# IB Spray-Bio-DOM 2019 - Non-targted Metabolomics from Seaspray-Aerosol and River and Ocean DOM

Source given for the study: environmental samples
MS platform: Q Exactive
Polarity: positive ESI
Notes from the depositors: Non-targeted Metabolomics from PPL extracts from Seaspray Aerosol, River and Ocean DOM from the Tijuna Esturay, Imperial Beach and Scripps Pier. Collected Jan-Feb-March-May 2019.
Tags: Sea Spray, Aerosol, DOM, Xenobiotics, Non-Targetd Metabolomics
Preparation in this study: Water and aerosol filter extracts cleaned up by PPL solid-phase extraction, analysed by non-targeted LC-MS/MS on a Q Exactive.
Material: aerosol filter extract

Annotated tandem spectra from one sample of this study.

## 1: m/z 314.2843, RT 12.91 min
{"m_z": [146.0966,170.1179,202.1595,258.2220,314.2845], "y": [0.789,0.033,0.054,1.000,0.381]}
The ion is C22H36N+.
Annotated peaks: 314.2845: C22H36N+ (precursor); 258.2220: C18H28N+ (loss of C4H8); 202.1595: C14H20N+ (loss of C8H16); 146.0966: C10H12N+ (loss of C12H24)

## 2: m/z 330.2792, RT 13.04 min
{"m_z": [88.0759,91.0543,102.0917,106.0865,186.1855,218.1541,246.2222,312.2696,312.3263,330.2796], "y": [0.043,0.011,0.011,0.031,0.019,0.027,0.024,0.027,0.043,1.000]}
The ion is C22H36NO+.
Annotated peaks: 330.2796: C22H36NO+ (precursor); 312.2696: C22H34N+ (loss of H2O); 246.2222: C17H28N+ (loss of C5H8O); 218.1541: C14H20NO+ (loss of C8H16); 186.1855: C11H24NO+ (loss of C11H12); 102.0917: C5H12NO+; 91.0543: C7H7+; 88.0759: C4H10NO+

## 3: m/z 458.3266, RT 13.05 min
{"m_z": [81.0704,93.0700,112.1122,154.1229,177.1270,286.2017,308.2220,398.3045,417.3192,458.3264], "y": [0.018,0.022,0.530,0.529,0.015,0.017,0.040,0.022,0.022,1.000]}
Ion C28H44NO4+, likely [M+H]+ of C28H43NO4; structure open.
Annotated peaks: 458.3264: C28H44NO4+ (precursor); 398.3045: C26H40NO2+ (loss of C2H4O2); 308.2220: C18H30NO3+ (loss of C10H14O); 154.1229: C9H16NO+; 112.1122: C7H14N+; 93.0700: C7H9+

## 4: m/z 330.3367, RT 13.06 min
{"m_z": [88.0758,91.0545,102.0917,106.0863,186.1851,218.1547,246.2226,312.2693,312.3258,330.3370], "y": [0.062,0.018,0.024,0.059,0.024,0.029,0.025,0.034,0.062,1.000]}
The ion is C20H44NO2+.
Ranked candidates for C20H43NO2 [M+H]+: 14% 2-[hexadecyl(2-hydroxyethyl)amino]ethanol, CCCCCCCCCCCCCCCCN(CCO)CCO; 86% other
Annotated peaks: 330.3370: C20H44NO2+ (precursor); 312.3258: C20H42NO+ (loss of H2O); 186.1851: C11H24NO+ (loss of C9H20O); 106.0863: C4H12NO2+; 102.0917: C5H12NO+; 88.0758: C4H10NO+
